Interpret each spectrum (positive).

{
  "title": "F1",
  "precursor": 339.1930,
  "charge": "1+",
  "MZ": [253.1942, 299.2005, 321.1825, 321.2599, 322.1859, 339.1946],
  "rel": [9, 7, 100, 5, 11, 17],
  "label": ["C19H25+ loss of CH3NaO3", "C20H27O2+ loss of HNaO", "C20H26NaO2+ loss of H2O", "", "", "C20H28NaO3+ precursor"]
}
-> C20H28NaO3+; most likely C20H28O3 as [M+Na]+. No structure assigned. Estimated probability 0.92. Elutes at 355 s.
Chance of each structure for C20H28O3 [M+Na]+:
CC(C)(O)c1ccc2c(c1)CCC1C(C)(C(=O)O)CCCC21C, p=0.47
CC(C)c1ccc2c(c1)C(O)CC1C(C)(C(=O)O)CCCC21C, p=0.10
none of these, p=0.43

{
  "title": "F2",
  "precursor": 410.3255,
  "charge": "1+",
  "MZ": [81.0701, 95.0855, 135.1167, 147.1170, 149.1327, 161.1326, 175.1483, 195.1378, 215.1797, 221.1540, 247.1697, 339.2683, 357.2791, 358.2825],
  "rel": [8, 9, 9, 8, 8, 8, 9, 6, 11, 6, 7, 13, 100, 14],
  "label": ["C6H9+", "C7H11+", "C10H15+", "C11H15+", "C11H17+", "C12H17+", "C13H19+", "C12H19O2+", "C16H23+", "C14H21O2+", "", "C24H35O+ loss of H9NO3", "C24H37O2+ loss of 2 H2O + NH3", ""]
}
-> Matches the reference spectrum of Deoxycholic acid. Formula C24H40O4, ion [M+NH4]+, structure CC(CCC(=O)O)C1CCC2C3CCC4CC(O)CCC4(C)C3CC(O)C12C. The isomer ChenoDeoxyCholic acid (CC(CCC(=O)O)C1CCC2C3C(O)CC4CC(O)CCC4(C)C3CCC12C) fits about as well. Elutes at 344 s.

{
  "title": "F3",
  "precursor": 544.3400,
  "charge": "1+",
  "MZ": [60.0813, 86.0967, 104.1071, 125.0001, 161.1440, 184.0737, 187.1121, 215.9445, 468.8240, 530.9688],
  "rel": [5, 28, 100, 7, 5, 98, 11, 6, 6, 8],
  "label": ["C3H10N+", "C5H12N+", "C5H14NO+", "C2H6O4P+", "", "C5H15NO4P+", "C13H15O+", "", "", ""]
}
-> Lipid: LPC 20:4 (C28H50NO7P, [M+H]+). Elutes at 362 s.

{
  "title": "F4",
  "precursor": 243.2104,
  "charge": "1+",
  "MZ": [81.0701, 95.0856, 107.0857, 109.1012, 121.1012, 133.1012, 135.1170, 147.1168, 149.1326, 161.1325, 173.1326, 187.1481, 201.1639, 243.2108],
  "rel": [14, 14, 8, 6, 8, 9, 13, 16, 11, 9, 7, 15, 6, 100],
  "label": ["C6H9+", "C7H11+", "C8H11+", "C8H13+", "C9H13+", "C10H13+", "C10H15+", "C11H15+ loss of C7H12", "C11H17+ loss of C7H10", "C12H17+ loss of C6H10", "C13H17+ loss of C5H10", "C14H19+ loss of C4H8", "C15H21+ loss of C3H6", "C18H27+ precursor"]
}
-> Composition C18H27+; not identified further. Estimated probability 1.00. Elutes at 343 s.

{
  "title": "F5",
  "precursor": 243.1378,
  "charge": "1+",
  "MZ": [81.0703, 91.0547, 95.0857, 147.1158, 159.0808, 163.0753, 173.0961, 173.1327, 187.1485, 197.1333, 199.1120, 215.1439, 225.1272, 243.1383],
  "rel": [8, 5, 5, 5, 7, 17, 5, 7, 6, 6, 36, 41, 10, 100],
  "label": ["C6H9+", "C7H7+", "C7H11+", "", "C11H11O+ loss of C5H8O", "C10H11O2+ loss of C6H8", "C12H13O+ loss of C4H6O", "C13H17+ loss of C3H2O2", "C14H19+ loss of C2O2", "C15H17+ loss of CH2O2", "C14H15O+ loss of C2H4O", "C15H19O+ loss of CO", "C16H17O+ loss of H2O", "C16H19O2+ precursor"]
}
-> Composition C16H19O2+; not identified further. Estimated probability 1.00. Elutes at 352 s.

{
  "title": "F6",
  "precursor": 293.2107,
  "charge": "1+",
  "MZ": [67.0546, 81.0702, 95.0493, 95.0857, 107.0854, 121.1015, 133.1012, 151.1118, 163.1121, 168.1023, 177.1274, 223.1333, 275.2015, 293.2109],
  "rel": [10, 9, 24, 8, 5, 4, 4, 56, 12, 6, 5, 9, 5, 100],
  "label": ["C5H7+", "C6H9+", "C6H7O+", "C7H11+", "C8H11+", "C9H13+", "C10H13+", "C10H15O+", "C11H15O+", "", "C12H17O+", "C13H19O3+ loss of C5H10", "C18H27O2+ loss of H2O", "C18H29O3+ precursor"]
}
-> Composition C18H29O3+; not identified further. Estimated probability 1.00. Elutes at 361 s.

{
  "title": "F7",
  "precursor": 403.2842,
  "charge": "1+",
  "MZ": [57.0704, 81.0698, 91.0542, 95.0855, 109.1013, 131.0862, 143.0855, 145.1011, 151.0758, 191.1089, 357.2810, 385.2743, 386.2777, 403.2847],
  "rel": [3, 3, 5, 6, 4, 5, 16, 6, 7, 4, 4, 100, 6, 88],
  "label": ["", "", "C7H7+", "C7H11+", "", "C10H11+", "C11H11+", "C11H13+", "C9H11O2+", "", "", "C25H37O3+ loss of H2O", "", "C25H39O4+ precursor"]
}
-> Level 4: C25H39O4+. Elutes at 380 s.

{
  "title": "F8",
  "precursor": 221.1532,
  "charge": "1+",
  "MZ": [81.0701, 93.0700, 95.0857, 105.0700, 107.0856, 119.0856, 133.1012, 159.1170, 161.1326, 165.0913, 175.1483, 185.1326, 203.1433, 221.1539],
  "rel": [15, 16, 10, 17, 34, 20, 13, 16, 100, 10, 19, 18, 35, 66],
  "label": ["C6H9+", "C7H9+", "C7H11+", "C8H9+", "C8H11+", "C9H11+", "C10H13+ loss of C4H8O2", "C12H15+ loss of C2H6O2", "C12H17+ loss of C2H4O2", "C10H13O2+ loss of C4H8", "C13H19+ loss of CH2O2", "C14H17+ loss of 2 H2O", "C14H19O+ loss of H2O", "C14H21O2+ precursor"]
}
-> C14H21O2+; most likely C14H20O2 as [M+H]+. No structure assigned. Estimated probability 0.86. Elutes at 344 s.

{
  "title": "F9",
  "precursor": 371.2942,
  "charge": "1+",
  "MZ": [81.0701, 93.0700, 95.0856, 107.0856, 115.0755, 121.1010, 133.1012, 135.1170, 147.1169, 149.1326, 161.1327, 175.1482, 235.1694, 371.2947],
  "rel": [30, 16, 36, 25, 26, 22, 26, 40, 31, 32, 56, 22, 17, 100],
  "label": ["C6H9+", "C7H9+", "C7H11+", "C8H11+", "C6H11O2+", "C9H13+", "C10H13+", "C10H15+", "C11H15+", "C11H17+", "C12H17+", "C13H19+", "C15H23O2+", "C25H39O2+ precursor"]
}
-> Composition C25H39O2+; not identified further. Estimated probability 1.00. Elutes at 363 s.

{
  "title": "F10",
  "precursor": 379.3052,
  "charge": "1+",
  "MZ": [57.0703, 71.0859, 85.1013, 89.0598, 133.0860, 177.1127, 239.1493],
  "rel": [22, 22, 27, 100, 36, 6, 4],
  "label": ["C4H9+", "C5H11+", "C6H13+", "C4H9O2+", "C6H13O3+", "C8H17O4+", ""]
}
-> Composition C20H43O6+; not identified further. Estimated probability 1.00. Elutes at 379 s.

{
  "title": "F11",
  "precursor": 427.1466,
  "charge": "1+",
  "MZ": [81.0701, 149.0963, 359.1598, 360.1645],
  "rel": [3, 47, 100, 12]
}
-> Unknown. Elutes at 364 s.

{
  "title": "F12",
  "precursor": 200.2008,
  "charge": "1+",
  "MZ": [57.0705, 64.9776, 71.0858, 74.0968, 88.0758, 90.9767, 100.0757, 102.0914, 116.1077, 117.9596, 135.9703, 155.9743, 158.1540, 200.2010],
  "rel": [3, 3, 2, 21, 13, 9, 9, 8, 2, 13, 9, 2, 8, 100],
  "label": ["C4H9+", "", "C5H11+", "C4H12N+", "C4H10NO+", "", "C5H10NO+", "C5H12NO+ loss of C7H14", "C6H14NO+ loss of C6H12", "", "", "", "C9H20NO+ loss of C3H6", "C12H26NO+ precursor"]
}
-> C12H26NO+; most likely C12H25NO as [M+H]+. No structure assigned. Estimated probability 0.95. Elutes at 359 s.
Chance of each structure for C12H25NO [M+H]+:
N,N-diethyloctanamide, CCCCCCCC(=O)N(CC)CC, p=0.34
N-methyl-N-propyloctanamide, CCCCCCCC(=O)N(C)CCC, p=0.08
Dodecanamide, CCCCCCCCCCCC(N)=O, p=0.03
none of these, p=0.55

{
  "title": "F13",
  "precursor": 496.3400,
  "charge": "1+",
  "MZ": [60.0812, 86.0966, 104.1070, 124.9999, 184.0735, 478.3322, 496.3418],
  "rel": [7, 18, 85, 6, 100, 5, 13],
  "label": ["C3H10N+", "C5H12N+", "C5H14NO+", "C2H6O4P+", "C5H15NO4P+", "", "C24H51NO7P+ precursor"]
}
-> LPC 16:0, C24H50NO7P, [M+H]+; lysophosphatidylcholine by its class-specific fragments. Elutes at 373 s.

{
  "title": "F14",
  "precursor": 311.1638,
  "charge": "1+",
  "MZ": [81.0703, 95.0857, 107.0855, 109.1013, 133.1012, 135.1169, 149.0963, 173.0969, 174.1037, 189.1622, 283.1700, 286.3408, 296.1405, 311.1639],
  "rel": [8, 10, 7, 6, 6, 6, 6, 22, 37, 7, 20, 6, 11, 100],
  "label": ["C6H9+", "C7H11+", "C8H11+", "C8H13+", "C10H13+", "C10H15+", "C10H13O+", "C12H13O+", "C12H14O+•", "", "C19H23O2+ loss of CO", "", "C19H20O3+•", "C20H23O3+ precursor"]
}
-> Best ion formula, uncertain: C20H23O3+. Estimated probability 0.74. Elutes at 343 s.

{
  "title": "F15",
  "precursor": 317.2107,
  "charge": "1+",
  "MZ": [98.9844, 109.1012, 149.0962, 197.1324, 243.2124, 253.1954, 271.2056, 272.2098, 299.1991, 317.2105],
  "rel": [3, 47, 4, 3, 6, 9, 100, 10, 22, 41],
  "label": ["", "C8H13+", "", "", "", "C19H25+ loss of CH2O2 + H2O", "C19H27O+ loss of CH2O2", "", "", "C20H29O3+ precursor"]
}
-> C20H29O3+; most likely C20H28O3 as [M+H]+. No structure assigned. Estimated probability 0.91. Elutes at 370 s.
Chance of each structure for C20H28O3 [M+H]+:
CC(C)C1=CCC2C(=CCC3C(C)(C(=O)O)CCCC23C)C1=O, p=0.09
C=CC1(C)CC2CCC3C(C)(C(=O)O)CCCC3(C)C2=CC1=O, p=0.08
7-oxo-13-epi-pimara-8,15-dien-18-oic acid, C=CC1(C)CCC2=C(C1)C(=O)CC1C(C)(C(=O)O)CCCC21C, p=0.08
Gibberellin A12 aldehyde, C=C1CC23CC1CCC2C1(C)CCCC(C)(C(=O)O)C1C3C=O, p=0.04
CC(C)C1=CC2=CCC3C(C)(C(=O)O)CCCC3(C)C2CC1=O, p=0.04
none of these, p=0.67

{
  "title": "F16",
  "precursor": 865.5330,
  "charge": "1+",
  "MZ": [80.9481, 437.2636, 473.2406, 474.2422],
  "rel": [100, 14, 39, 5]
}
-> No confident match or formula. Elutes at 346 s.

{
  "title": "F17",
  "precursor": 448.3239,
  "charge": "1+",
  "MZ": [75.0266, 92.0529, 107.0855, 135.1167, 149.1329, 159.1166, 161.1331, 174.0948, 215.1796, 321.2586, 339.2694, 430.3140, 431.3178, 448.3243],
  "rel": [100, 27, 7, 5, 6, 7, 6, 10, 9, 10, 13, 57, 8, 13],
  "label": ["C3H7S+", "C3H10NS+", "C8H11+", "C10H15+", "C11H17+", "C12H15+", "C12H17+", "C8H16NOS+", "C16H23+", "C24H33+", "C24H35O+", "C27H44NOS+ loss of H2O", "", "C27H46NO2S+ precursor"]
}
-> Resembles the [M+H-H2O]+ spectrum of Met-DCA (CSCCC(NC(=O)CCC(C)C1CCC2C3CCC4CC(O)CCC4(C)C3CC(O)C12C)C(=O)O, m/z 506.3299); the precursor differs by -C2H2O2. Ion formula C27H46NO2S+. Treat the relationship as a lead only. Elutes at 356 s.

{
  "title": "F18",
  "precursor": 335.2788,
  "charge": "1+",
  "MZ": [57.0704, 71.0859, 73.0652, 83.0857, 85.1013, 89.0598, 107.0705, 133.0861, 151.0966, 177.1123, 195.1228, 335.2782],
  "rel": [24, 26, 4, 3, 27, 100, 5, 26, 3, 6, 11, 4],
  "label": ["C4H9+", "C5H11+", "", "", "C6H13+", "", "C4H11O3+", "", "", "", "C8H19O5+", "C18H39O5+ precursor"]
}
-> Composition C18H39O5+; not identified further. Estimated probability 1.00. Elutes at 379 s.

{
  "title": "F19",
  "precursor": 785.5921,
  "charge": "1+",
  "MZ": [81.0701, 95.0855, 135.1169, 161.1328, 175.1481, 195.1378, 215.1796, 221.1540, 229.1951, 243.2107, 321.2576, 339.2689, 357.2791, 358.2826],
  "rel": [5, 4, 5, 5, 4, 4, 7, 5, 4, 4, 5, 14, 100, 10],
  "label": ["C6H9+", "", "C10H15+", "C12H17+", "C13H19+", "C12H19O2+", "C16H23+", "C14H21O2+", "C17H25+", "C18H27+", "C24H33+", "C24H35O+", "C24H37O2+", ""]
}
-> Composition C48H81O8+; not identified further. Estimated probability 1.00. Elutes at 346 s.
Chance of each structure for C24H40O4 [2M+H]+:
Deoxycholic acid, CC(CCC(=O)O)C1CCC2C3CCC4CC(O)CCC4(C)C3CC(O)C12C, p=0.30
ChenoDeoxyCholic acid, CC(CCC(=O)O)C1CCC2C3C(O)CC4CC(O)CCC4(C)C3CCC12C, p=0.13
Hyodeoxycholic acid, CC(CCC(=O)O)C1CCC2C3CC(O)C4CC(O)CCC4(C)C3CCC12C, p=0.05
CC(CCC(=O)O)C1CCC2C3CCC4CC(O)CCC4(C)C3C(O)CC12C, p=0.04
1beta,3alpha-Dihydroxy-5beta-cholan-24-oic Acid, CC(CCC(=O)O)C1CCC2C3CCC4CC(O)CC(O)C4(C)C3CCC12C, p=0.03
none of these, p=0.45

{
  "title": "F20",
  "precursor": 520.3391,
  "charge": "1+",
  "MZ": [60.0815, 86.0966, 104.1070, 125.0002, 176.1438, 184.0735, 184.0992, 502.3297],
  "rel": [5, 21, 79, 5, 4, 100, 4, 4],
  "label": ["C3H10N+", "C5H12N+", "C5H14NO+", "C2H6O4P+", "", "C5H15NO4P+", "", "C26H49NO6P+ loss of H2O"]
}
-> Fragments are those of a lysophosphatidylcholine. Mass fits LPC 18:2, C26H50NO7P, as [M+H]+. Elutes at 362 s.

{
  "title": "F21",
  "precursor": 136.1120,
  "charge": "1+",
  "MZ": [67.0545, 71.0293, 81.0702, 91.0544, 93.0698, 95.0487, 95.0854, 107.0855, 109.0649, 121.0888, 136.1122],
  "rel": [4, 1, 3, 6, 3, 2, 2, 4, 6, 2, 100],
  "label": ["C5H7+ loss of C4H7N", "", "C6H9+ loss of C3H5N", "C7H7+ loss of C2H7N", "C7H9+ loss of C2H5N", "", "C7H11+ loss of C2H3N", "C8H11+ loss of CH3N", "", "C8H11N+•", "C9H14N+ precursor"]
}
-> Composition C9H14N+; not identified further. Estimated probability 0.99. Elutes at 367 s.

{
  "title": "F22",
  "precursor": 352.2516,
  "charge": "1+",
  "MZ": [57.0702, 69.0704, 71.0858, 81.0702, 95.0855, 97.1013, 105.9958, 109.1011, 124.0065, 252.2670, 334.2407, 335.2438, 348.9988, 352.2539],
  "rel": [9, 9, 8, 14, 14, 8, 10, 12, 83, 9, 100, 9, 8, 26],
  "label": ["C4H9+", "C5H9+", "C5H11+", "C6H9+", "C7H11+", "C7H13+", "C2H4NO2S+", "C8H13+", "C2H6NO3S+", "", "C17H36NO3S+ loss of H2O", "", "", "C17H38NO4S+ precursor"]
}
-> C17H38NO4S+; most likely C17H37NO4S as [M+H]+. No structure assigned. Estimated probability 0.97. Elutes at 342 s.
Chance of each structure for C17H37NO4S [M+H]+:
Capnine, CC(C)CCCCCCCCCCCC(O)C(N)CS(=O)(=O)O, p=0.30
CCCCCCCCCCCCCCC(O)C(N)CS(=O)(=O)O (in silico), p=0.08
none of these, p=0.62

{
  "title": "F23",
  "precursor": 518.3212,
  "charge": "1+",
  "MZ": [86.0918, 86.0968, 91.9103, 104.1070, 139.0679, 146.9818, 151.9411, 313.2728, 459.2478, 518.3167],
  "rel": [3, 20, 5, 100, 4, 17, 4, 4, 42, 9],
  "label": ["", "C5H12N+", "", "C5H14NO+", "", "C2H5NaO4P+", "", "C19H37O3+", "C21H41NaO7P+ loss of C3H9N", "C24H50NNaO7P+ precursor"]
}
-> C24H50NO7P, seen as [M+Na]+: LPC 16:0. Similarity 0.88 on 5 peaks. Elutes at 374 s.

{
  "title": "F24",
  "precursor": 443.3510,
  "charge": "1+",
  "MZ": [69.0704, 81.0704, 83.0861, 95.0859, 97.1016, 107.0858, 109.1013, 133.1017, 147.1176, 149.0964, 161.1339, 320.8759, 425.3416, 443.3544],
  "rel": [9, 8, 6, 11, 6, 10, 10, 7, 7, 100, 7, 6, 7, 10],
  "label": ["C5H9+", "C6H9+", "C6H11+", "C7H11+", "C7H13+", "C8H11+", "C8H13+", "C10H13+", "C11H15+", "C10H13O+", "", "", "C29H45O2+ loss of H2O", "C29H47O3+ precursor"]
}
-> Composition C29H47O3+; not identified further. Estimated probability 1.00. Elutes at 354 s.

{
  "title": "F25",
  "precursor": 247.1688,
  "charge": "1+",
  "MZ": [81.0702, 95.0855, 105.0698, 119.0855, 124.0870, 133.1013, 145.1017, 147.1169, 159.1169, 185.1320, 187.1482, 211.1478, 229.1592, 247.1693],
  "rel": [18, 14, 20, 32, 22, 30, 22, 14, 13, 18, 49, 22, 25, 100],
  "label": ["C6H9+", "C7H11+", "C8H9+", "C9H11+", "", "C10H13+", "C11H13+", "C11H15+", "C12H15+ loss of C4H8O2", "C14H17+ loss of C2H6O2", "C14H19+ loss of C2H4O2", "C16H19+ loss of 2 H2O", "C16H21O+ loss of H2O", "C16H23O2+ precursor"]
}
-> Composition C16H23O2+; not identified further. Estimated probability 1.00. Elutes at 343 s.

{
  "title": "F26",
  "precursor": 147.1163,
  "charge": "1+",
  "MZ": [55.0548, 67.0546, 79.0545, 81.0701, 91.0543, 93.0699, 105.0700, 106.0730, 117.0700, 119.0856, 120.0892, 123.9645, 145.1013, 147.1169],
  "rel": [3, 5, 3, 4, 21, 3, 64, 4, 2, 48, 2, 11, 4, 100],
  "label": ["C4H7+ loss of C7H8", "C5H7+ loss of C6H8", "C6H7+ loss of C5H8", "C6H9+ loss of C5H6", "C7H7+ loss of C4H8", "C7H9+ loss of C4H6", "C8H9+ loss of C3H6", "", "", "C9H11+ loss of C2H4", "", "", "", "C11H15+ precursor"]
}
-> Composition C11H15+; not identified further. Estimated probability 1.00. Elutes at 345 s.

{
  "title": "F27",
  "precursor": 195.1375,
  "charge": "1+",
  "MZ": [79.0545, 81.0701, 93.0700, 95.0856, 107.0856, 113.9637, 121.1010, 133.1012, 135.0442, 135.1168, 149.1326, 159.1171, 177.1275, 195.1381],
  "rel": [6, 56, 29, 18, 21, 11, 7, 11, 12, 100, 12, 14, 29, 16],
  "label": ["C6H7+", "C6H9+", "C7H9+", "C7H11+", "C8H11+ loss of C4H8O2", "", "C9H13+ loss of C3H6O2", "C10H13+ loss of C2H6O2", "", "C10H15+ loss of C2H4O2", "C11H17+ loss of CH2O2", "C12H15+ loss of 2 H2O", "C12H17O+ loss of H2O", "C12H19O2+ precursor"]
}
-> C12H19O2+; most likely C12H18O2 as [M+H]+. No structure assigned. Class: Lactones. Estimated probability 0.96. Elutes at 344 s.

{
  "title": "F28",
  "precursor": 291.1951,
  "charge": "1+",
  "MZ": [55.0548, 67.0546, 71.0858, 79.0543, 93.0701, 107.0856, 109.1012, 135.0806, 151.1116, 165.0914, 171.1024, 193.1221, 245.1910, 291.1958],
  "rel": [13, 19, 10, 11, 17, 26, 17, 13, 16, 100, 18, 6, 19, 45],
  "label": ["C4H7+", "C5H7+", "C5H11+", "C6H7+", "C7H9+", "C8H11+", "C8H13+", "C9H11O+", "C10H15O+", "C10H13O2+", "C9H15O3+", "C12H17O2+ loss of C6H10O", "C17H25O+ loss of CH2O2", "C18H27O3+ precursor"]
}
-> Composition C18H27O3+; not identified further. Estimated probability 1.00. Elutes at 373 s.

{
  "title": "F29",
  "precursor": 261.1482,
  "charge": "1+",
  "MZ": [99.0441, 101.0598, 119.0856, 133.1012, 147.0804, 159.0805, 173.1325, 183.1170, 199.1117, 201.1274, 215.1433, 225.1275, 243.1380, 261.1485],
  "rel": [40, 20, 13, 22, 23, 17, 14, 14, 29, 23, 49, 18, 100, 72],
  "label": ["C5H7O2+", "C5H9O2+", "C9H11+", "C10H13+", "C10H11O+", "C11H11O+", "C13H17+ loss of C3H4O3", "C14H15+ loss of C2H6O3", "C14H15O+ loss of C2H6O2", "C14H17O+ loss of C2H4O2", "C15H19O+ loss of CH2O2", "C16H17O+ loss of 2 H2O", "C16H19O2+ loss of H2O", "C16H21O3+ precursor"]
}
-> C16H21O3+; most likely C16H20O3 as [M+H]+. No structure assigned. Estimated probability 0.81. Elutes at 352 s.
Chance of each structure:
CC(O)C=CC1C=CC(=O)C1=CCCCCCC(=O)O as [M+H-H2O]+, p=0.05
CC=CCC1C=CC(=O)C1=CCC1CCCC(=O)O1 as [M+H]+, p=0.05
none of these, p=0.90

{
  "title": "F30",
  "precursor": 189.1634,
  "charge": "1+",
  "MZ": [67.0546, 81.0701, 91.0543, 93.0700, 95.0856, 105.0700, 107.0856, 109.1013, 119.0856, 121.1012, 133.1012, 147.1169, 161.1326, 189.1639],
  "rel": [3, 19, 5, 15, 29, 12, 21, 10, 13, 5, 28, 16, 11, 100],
  "label": ["C5H7+", "C6H9+", "C7H7+ loss of C7H14", "C7H9+ loss of C7H12", "C7H11+ loss of C7H10", "C8H9+ loss of C6H12", "C8H11+ loss of C6H10", "C8H13+ loss of C6H8", "C9H11+ loss of C5H10", "C9H13+ loss of C5H8", "C10H13+ loss of C4H8", "C11H15+ loss of C3H6", "C12H17+ loss of C2H4", "C14H21+ precursor"]
}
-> Composition C14H21+; not identified further. Estimated probability 1.00. Elutes at 345 s.

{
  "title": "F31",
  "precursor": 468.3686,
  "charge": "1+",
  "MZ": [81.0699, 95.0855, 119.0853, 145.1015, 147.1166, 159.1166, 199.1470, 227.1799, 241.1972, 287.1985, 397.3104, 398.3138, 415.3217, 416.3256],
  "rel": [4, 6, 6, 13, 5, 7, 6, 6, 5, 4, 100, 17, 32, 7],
  "label": ["C6H9+", "C7H11+", "C9H11+", "C11H13+", "C11H15+", "C12H15+", "", "C17H23+", "", "", "C27H41O2+ loss of H9NO3", "", "C27H43O3+ loss of 2 H2O + NH3", ""]
}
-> C27H46O5, [M+NH4]+: trihydroxycholestanoic acid or an isomer (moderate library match). CC(CCCC(C)C1CCC2C3C(O)CC4CC(O)CCC4(C)C3CC(O)C12C)C(=O)O. Elutes at 349 s.

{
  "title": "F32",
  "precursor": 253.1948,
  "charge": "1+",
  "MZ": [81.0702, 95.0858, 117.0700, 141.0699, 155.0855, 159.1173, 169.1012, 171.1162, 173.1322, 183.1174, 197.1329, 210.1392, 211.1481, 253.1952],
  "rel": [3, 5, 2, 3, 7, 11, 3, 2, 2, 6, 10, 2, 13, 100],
  "label": ["C6H9+", "C7H11+", "C9H9+", "C11H9+", "C12H11+ loss of C7H14", "C12H15+ loss of C7H10", "C13H13+ loss of C6H12", "C13H15+ loss of C6H10", "C13H17+ loss of C6H8", "C14H15+ loss of C5H10", "C15H17+ loss of C4H8", "", "C16H19+ loss of C3H6", "C19H25+ precursor"]
}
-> Composition C19H25+; not identified further. Estimated probability 1.00. Elutes at 376 s.

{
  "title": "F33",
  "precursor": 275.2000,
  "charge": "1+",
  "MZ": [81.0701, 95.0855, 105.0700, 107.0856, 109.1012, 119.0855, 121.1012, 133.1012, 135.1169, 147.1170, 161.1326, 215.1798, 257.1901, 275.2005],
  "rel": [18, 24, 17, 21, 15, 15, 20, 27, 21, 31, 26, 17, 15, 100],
  "label": ["C6H9+", "C7H11+", "C8H9+", "C8H11+", "C8H13+", "C9H11+", "C9H13+", "C10H13+", "C10H15+", "C11H15+", "C12H17+", "C16H23+ loss of C2H4O2", "C18H25O+ loss of H2O", "C18H27O2+ precursor"]
}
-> Composition C18H27O2+; not identified further. Class: Fatty Acyls. Estimated probability 1.00. Elutes at 344 s.

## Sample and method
Sample origin: Rattus norvegicus
MS platform: Q Exactive
Study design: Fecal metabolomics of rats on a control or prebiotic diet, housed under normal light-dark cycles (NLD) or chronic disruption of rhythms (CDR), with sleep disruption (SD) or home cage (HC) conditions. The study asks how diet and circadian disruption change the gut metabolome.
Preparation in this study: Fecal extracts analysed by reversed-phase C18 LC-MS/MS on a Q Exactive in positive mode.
Material: feces
Treatment: control diet
Setting: chronic disruption of rhythms
Dataset: ONR Primary - Rat - fecal
Tags: ONR, Stool, metabolomics, sleep, GNPS
